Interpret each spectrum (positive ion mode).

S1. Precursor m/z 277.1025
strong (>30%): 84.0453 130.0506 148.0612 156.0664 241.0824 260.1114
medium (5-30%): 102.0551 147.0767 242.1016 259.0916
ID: Likely formula C10H16N2O7 ([M+H]+, ion C10H17N2O7+). (p = 0.99). Retention time: 85 s. CE 30.
Chance of each structure for C10H16N2O7 [M+H]+: 0.11 Glu-glu, NC(CCC(=O)O)C(=O)NC(CCC(=O)O)C(=O)O | 0.03 .gamma.-Glutamyl-L-glutamic Acid, NC(CCC(=O)NC(CCC(=O)O)C(=O)O)C(=O)O | 0.86 something else
Peak formulas, by exact mass: 84.0453 C4H6NO+ | 102.0551 C4H8NO2+ | 130.0506 C5H8NO3+ | 147.0767 C5H11N2O3+ | 148.0612 C5H10NO4+ | 156.0664 C7H10NO3+ | 241.0824 C10H13N2O5+ loss of 2 H2O

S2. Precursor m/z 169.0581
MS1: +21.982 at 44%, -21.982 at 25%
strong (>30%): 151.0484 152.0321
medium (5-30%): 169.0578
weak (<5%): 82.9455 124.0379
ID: Best structure, with high confidence: Glutamine, NC(=O)CCC(N)C(=O)O (C5H10N2O3, [M+Na]+). Likely class: Carboxylic acids and derivatives. (p = 0.94). Retention time: 70 s. CE 30.
Chance of each structure for C5H10N2O3 [M+Na]+: 0.94 Glutamine, NC(=O)CCC(N)C(=O)O | 0.06 something else
Peak formulas, by exact mass: 151.0484 C5H8N2NaO2+ loss of H2O | 152.0321 C5H7NNaO3+ loss of NH3 | 169.0578 C5H10N2NaO3+ (precursor)

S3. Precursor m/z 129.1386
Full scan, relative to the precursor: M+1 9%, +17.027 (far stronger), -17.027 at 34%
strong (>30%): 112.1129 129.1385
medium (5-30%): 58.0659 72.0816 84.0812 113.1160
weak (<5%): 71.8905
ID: The ion is C7H17N2+. May be an in-source fragment. (p = 1.00). Retention time: 67 s. CE 30.
Peak formulas, by exact mass: 58.0659 C3H8N+ loss of C4H9N | 72.0816 C4H10N+ loss of C3H7N | 84.0812 C5H10N+ loss of C2H7N | 112.1129 C7H14N+ loss of NH3 | 129.1385 C7H17N2+ (precursor)

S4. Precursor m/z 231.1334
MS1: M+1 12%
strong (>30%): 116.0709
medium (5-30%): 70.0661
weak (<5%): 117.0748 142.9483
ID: The ion is C10H19N2O4+. (p = 1.00). Retention time: 78 s. CE 30.
Peak formulas, by exact mass: 70.0661 C4H8N+ | 116.0709 C5H10NO2+

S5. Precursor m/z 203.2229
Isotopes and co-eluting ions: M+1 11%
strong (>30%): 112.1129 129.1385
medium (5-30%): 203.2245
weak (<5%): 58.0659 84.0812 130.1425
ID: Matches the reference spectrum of Spermine. Formula C10H26N4, ion [M+H]+, structure NCCCNCCCCNCCCN. Retention time: 65 s. CE 30.
Peak formulas, by exact mass: 58.0659 C3H8N+ | 84.0812 C5H10N+ | 129.1385 C7H17N2+ from *CCCCNCCCN | 203.2245 C10H27N4+ (precursor)

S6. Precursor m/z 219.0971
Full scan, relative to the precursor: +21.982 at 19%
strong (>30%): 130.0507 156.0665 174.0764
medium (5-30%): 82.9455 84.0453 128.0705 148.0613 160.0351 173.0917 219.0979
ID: Likely formula C8H14N2O5 ([M+H]+, ion C8H15N2O5+). (p = 0.99). Retention time: 80 s. CE 30.
Peak formulas, by exact mass: 84.0453 C4H6NO+ | 128.0705 C6H10NO2+ loss of C2H5NO3 | 130.0507 C5H8NO3+ loss of C3H7NO2 | 148.0613 C5H10NO4+ loss of C3H5NO | 156.0665 C7H10NO3+ loss of CH5NO2 | 173.0917 C7H13N2O3+ loss of CH2O2 | 174.0764 C7H12NO4+ loss of CH3NO | 219.0979 C8H15N2O5+ (precursor)

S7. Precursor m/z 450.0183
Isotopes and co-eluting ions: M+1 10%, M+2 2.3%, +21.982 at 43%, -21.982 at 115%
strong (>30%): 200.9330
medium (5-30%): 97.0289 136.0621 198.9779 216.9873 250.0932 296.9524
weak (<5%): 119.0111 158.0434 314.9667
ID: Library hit: Adenosine 5'-diphosphate; C10H15N5O10P2; [M+Na]+; Nc1ncnc2c1ncn2C1OC(COP(=O)(O)OP(=O)(O)O)C(O)C1O. A positional isomer or stereoisomer could give the same spectrum. Retention time: 84 s. CE 30.
Peak formulas, by exact mass: 97.0289 C5H5O2+ | 119.0111 C5H4NaO2+ | 136.0621 C5H6N5+ protonated adenine

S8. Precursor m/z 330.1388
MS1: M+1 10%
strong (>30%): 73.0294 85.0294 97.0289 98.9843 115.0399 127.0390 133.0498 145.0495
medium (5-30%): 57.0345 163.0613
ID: Likely formula C11H20O10 ([M+NH4]+, ion C11H24NO10+). (p = 1.00). Retention time: 83 s. CE 30.
Chance of each structure for C11H20O10 [M+NH4]+: 0.34 Vicianose, OC1COC(OCC2OC(O)C(O)C(O)C2O)C(O)C1O | 0.04 Glcp-(1<->1)-Xylp, OCC1OC(OC2OCC(O)C(O)C2O)C(O)C(O)C1O | 0.62 something else
Peak formulas, by exact mass: 57.0345 C3H5O+ | 73.0294 C3H5O2+ | 85.0294 C4H5O2+ | 97.0289 C5H5O2+ | 115.0399 C5H7O3+ | 127.0390 C6H7O3+ | 133.0498 C5H9O4+ | 145.0495 C6H9O4+ | 163.0613 C6H11O5+

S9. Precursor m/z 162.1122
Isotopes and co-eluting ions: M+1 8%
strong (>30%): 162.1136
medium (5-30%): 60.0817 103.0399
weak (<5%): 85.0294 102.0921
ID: The ion is C7H16NO3+. (p = 1.00). Retention time: 73 s. CE 30.
Peak formulas, by exact mass: 60.0817 C3H10N+ | 85.0294 C4H5O2+ loss of C3H11NO | 102.0921 C5H12NO+ loss of C2H4O2 | 103.0399 C4H7O3+ loss of C3H9N | 162.1136 C7H16NO3+ (precursor)

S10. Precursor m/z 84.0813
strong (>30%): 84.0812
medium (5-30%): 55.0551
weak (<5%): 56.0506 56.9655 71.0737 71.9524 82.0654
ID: The ion is C5H10N+. (p = 0.91). Retention time: 67 s. CE 30.
Chance of each structure for C5H9N [M+H]+: 0.21 1,2,3,6-Tetrahydropyridine, C1=CCNCC1 | 0.07 2-methyl-1-azabicyclo[1.1.1]pentane, CC1C2CN1C2 | 0.06 1-Piperideine, C1=NCCCC1 | 0.66 something else
Peak formulas, by exact mass: 55.0551 C4H7+ loss of CH3N | 56.0506 C3H6N+ loss of C2H4 | 84.0812 C5H10N+ (precursor)

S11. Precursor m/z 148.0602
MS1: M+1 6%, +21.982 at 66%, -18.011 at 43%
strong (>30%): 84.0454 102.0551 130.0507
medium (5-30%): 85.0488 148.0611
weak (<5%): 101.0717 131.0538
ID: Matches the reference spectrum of glutamic acid. Formula C5H9NO4, ion [M+H]+, structure NC(CCC(=O)O)C(=O)O. Retention time: 72 s. CE 30.
Peak formulas, by exact mass: 84.0454 C4H6NO+ loss of CH2O2 + H2O | 102.0551 C4H8NO2+ loss of CH2O2 | 130.0507 C5H8NO3+ loss of H2O | 148.0611 C5H10NO4+ (precursor)

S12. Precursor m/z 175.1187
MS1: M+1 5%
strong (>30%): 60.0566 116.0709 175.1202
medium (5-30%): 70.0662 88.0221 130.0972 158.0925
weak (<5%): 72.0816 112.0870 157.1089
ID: Putatively Arginine (C6H14N4O2, [M+H]+): C(CNC(=N)N)CC(N)C(=O)O Isomers are not excluded. Retention time: 72 s. CE 30.
Peak formulas, by exact mass: 70.0662 C4H8N+ | 72.0816 C4H10N+ | 112.0870 C5H10N3+ loss of CH5NO2 | 116.0709 C5H10NO2+ from *CCCC(N)C(=O)O | 130.0972 C5H12N3O+ loss of CH3NO | 157.1089 C6H13N4O+ loss of H2O | 158.0925 C6H12N3O2+ loss of NH3 | 175.1202 C6H15N4O2+ (precursor)

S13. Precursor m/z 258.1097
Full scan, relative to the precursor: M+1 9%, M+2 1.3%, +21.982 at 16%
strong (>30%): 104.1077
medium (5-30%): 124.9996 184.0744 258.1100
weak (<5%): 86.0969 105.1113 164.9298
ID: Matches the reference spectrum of Glycero-3-phosphocholine. Formula C8H20NO6P, ion [M+H]+, structure C[N+](C)(C)CCOP(=O)([O-])OCC(O)CO. Retention time: 73 s. CE 30.
Peak formulas, by exact mass: 86.0969 C5H12N+ | 104.1077 C5H14NO+ | 124.9996 C2H6O4P+ | 184.0744 C5H15NO4P+ loss of C3H6O2 | 258.1100 C8H21NO6P+ (precursor)

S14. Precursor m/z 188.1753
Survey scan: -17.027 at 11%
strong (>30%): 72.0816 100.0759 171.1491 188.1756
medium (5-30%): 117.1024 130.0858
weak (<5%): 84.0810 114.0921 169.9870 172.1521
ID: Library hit: N1-Acetylspermidine; C9H21N3O; [M+H]+; CC(=O)NCCCNCCCCN. Retention time: 71 s. CE 30.
Peak formulas, by exact mass: 72.0816 C4H10N+ from *CCCCN | 84.0810 C5H10N+ | 100.0759 C5H10NO+ from *CCCNC(C)=O | 114.0921 C6H12NO+ loss of C3H10N2 | 117.1024 C5H13N2O+ from *NCCCNC(C)=O | 171.1491 C9H19N2O+ loss of NH3 | 188.1756 C9H22N3O+ (precursor)

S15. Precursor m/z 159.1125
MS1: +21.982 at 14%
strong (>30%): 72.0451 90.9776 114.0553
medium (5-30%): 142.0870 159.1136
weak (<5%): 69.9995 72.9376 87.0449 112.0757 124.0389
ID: Likely formula C7H14N2O2 ([M+H]+, ion C7H15N2O2+). (p = 0.91). Retention time: 82 s. CE 30.
Chance of each structure for C7H14N2O2 [M+H]+: 0.54 N,N-dimethylmorpholine-4-carboxamide, CN(C)C(=O)N1CCOCC1 | 0.46 something else
Peak formulas, by exact mass: 72.0451 C3H6NO+ loss of C4H9NO | 114.0553 C5H8NO2+ loss of C2H7N | 142.0870 C7H12NO2+ loss of NH3 | 159.1136 C7H15N2O2+ (precursor)

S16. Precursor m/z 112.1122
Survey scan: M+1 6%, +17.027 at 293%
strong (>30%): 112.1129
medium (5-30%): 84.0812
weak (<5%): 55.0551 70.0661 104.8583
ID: The ion is C7H14N+. May be an in-source fragment. (p = 1.00). Retention time: 67 s. CE 30.
Peak formulas, by exact mass: 70.0661 C4H8N+ loss of C3H6 | 84.0812 C5H10N+ loss of C2H4 | 112.1129 C7H14N+ (precursor)

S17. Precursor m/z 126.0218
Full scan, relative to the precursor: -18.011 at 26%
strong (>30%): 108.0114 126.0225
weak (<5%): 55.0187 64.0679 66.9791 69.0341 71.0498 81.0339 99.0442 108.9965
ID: Best structure, with high confidence: Taurine, NCCS(=O)(=O)O (C2H7NO3S, [M+H]+). (p = 0.95). Retention time: 74 s. CE 30.
Chance of each structure for C2H7NO3S [M+H]+: 0.95 Taurine, NCCS(=O)(=O)O | 0.05 something else
Peak formulas, by exact mass: 108.0114 C2H6NO2S+ loss of H2O | 108.9965 C2H5O3S+ loss of NH3 | 126.0225 C2H8NO3S+ (precursor)

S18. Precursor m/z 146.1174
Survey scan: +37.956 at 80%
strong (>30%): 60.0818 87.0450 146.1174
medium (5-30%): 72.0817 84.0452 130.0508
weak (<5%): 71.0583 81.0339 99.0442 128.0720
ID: The ion is C7H16NO2+. (p = 1.00). Retention time: 78 s. CE 30.
Peak formulas, by exact mass: 60.0818 C3H10N+ loss of C4H6O2 | 72.0817 C4H10N+ loss of C3H6O2 | 84.0452 C4H6NO+ loss of C3H10O | 87.0450 C4H7O2+ loss of C3H9N | 146.1174 C7H16NO2+ (precursor)

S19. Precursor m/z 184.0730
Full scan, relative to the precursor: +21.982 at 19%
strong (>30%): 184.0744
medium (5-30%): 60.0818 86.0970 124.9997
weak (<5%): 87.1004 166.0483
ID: Best structure, with high confidence: Phosphocholine, C[N+](C)(C)CCOP(=O)([O-])O (C5H15NO4P, [M]+). (p = 0.96). Retention time: 81 s. CE 30.
Chance of each structure for C5H14NO4P [M]+: 0.96 Phosphocholine, C[N+](C)(C)CCOP(=O)([O-])O | 0.04 something else
Peak formulas, by exact mass: 60.0818 C3H10N+ protonated trimethylamine | 86.0970 C5H12N+ loss of H3PO4 | 124.9997 C2H6O4P+ loss of C3H9N | 184.0744 C5H15NO4P+ (precursor)

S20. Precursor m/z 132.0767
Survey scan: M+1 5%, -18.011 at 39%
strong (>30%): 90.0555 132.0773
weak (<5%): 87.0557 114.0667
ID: The ion is C4H10N3O2+. Likely class: Carboxylic acids and derivatives. (p = 1.00). Retention time: 75 s. CE 30.
Peak formulas, by exact mass: 90.0555 C3H8NO2+ loss of CH2N2 | 132.0773 C4H10N3O2+ (precursor)

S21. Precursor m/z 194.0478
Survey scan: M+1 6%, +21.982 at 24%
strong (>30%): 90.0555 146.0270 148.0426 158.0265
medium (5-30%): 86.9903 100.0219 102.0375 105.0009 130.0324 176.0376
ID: Likely formula C6H11NO4S ([M+H]+, ion C6H12NO4S+). (p = 0.95). Retention time: 82 s. CE 30.
Chance of each structure for C6H11NO4S [M+H]+: 0.11 2-(1,2-dihydroxyethyl)-1,3-thiazolidine-4-carboxylic acid, O=C(O)C1CSC(C(O)CO)N1 | 0.89 something else
Peak formulas, by exact mass: 86.9903 C3H3OS+ | 90.0555 C3H8NO2+ | 100.0219 C4H6NS+ loss of C2H6O4 | 102.0375 C4H8NS+ loss of C2H4O4 | 105.0009 C3H5O2S+ loss of C3H7NO2 | 130.0324 C5H8NOS+ loss of CH2O2 + H2O | 146.0270 C5H8NO2S+ loss of CH4O2 | 148.0426 C5H10NO2S+ loss of CH2O2 | 176.0376 C6H10NO3S+ loss of H2O

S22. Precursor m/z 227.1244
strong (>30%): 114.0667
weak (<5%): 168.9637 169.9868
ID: The ion is C8H15N6O2+. (p = 0.97). Retention time: 75 s. CE 30.
Peak formulas, by exact mass: 114.0667 C4H8N3O+

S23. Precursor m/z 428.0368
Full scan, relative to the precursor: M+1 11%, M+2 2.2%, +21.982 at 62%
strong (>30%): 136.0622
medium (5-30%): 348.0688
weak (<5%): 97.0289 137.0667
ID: The ion is C10H16N5O10P2+. (p = 1.00). Retention time: 84 s. CE 30.
Peak formulas, by exact mass: 136.0622 C5H6N5+

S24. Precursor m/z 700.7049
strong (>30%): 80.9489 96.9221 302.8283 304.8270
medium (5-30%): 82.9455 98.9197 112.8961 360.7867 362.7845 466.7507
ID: Unassigned. Retention time: 68 s. CE 30.

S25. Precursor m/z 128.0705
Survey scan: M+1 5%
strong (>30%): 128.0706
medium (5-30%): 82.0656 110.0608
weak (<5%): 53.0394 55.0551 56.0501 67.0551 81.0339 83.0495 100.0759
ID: The ion is C6H10NO2+. (p = 1.00). Retention time: 85 s. CE 30.
Peak formulas, by exact mass: 53.0394 C4H5+ loss of C2H5NO2 | 55.0551 C4H7+ loss of C2H3NO2 | 56.0501 C3H6N+ loss of C3H4O2 | 67.0551 C5H7+ loss of CH3NO2 | 81.0339 C5H5O+ loss of CH5NO | 82.0656 C5H8N+ loss of CH2O2 | 83.0495 C5H7O+ loss of CH3NO | 100.0759 C5H10NO+ loss of CO | 110.0608 C6H8NO+ loss of H2O | 128.0706 C6H10NO2+ (precursor)

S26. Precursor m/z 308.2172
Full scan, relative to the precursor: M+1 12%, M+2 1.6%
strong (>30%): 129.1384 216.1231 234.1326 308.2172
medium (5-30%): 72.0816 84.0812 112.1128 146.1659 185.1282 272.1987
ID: Likely formula C13H29N3O5 ([M+H]+, ion C13H30N3O5+). (p = 0.95). Retention time: 64 s. CE 30.
Peak formulas, by exact mass: 72.0816 C4H10N+ | 84.0812 C5H10N+ | 112.1128 C7H14N+ | 129.1384 C7H17N2+ | 146.1659 C7H20N3+ | 216.1231 C10H18NO4+ loss of C3H12N2O | 272.1987 C13H26N3O3+ loss of 2 H2O | 308.2172 C13H30N3O5+ (precursor)

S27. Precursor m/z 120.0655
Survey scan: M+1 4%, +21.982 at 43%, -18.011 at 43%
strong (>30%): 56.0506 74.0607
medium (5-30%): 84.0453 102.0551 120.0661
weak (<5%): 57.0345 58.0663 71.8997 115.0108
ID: Likely formula C4H9NO3 ([M+H]+, ion C4H10NO3+). (p = 1.00). Retention time: 73 s. CE 30.
Chance of each structure for C4H9NO3 [M+H]+: 0.16 threonine, CC(O)C(N)C(=O)O | 0.84 something else
Peak formulas, by exact mass: 56.0506 C3H6N+ loss of CH2O2 + H2O | 74.0607 C3H8NO+ loss of CH2O2 | 84.0453 C4H6NO+ loss of 2 H2O | 102.0551 C4H8NO2+ loss of H2O | 120.0661 C4H10NO3+ (precursor)

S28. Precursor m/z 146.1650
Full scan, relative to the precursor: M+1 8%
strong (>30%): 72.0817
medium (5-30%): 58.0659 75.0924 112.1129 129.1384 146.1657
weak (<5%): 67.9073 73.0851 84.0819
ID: The ion is C7H20N3+. (p = 1.00). Retention time: 67 s. CE 30.
Peak formulas, by exact mass: 58.0659 C3H8N+ loss of C4H12N2 | 72.0817 C4H10N+ loss of C3H10N2 | 75.0924 C3H11N2+ loss of C4H9N | 129.1384 C7H17N2+ loss of NH3 | 146.1657 C7H20N3+ (precursor)

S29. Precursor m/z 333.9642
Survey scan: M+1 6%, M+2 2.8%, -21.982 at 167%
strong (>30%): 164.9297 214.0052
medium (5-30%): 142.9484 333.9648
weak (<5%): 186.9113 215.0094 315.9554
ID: Not annotated. Retention time: 74 s. CE 30.

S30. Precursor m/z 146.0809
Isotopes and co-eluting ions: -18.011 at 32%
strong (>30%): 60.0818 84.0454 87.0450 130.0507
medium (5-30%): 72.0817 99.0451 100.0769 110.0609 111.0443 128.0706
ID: The ion is C6H12NO3+. (p = 0.98). Retention time: 81 s. CE 30.
Peak formulas, by exact mass: 60.0818 C3H10N+ loss of C3H2O3 | 72.0817 C4H10N+ loss of C2H2O3 | 84.0454 C4H6NO+ loss of C2H6O2 | 87.0450 C4H7O2+ loss of C2H5NO | 99.0451 C5H7O2+ loss of CH5NO | 100.0769 C5H10NO+ loss of CH2O2 | 110.0609 C6H8NO+ loss of 2 H2O | 111.0443 C6H7O2+ loss of H2O + NH3 | 128.0706 C6H10NO2+ loss of H2O | 130.0507 C5H8NO3+ loss of CH4

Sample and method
Source: Homo sapiens
Instrument: Agilent 6545 QTOF
Extract: 80% methanol
Material: breast cancer cells
Genotype: control (empty vector)
Strain: MDA-MB-231
This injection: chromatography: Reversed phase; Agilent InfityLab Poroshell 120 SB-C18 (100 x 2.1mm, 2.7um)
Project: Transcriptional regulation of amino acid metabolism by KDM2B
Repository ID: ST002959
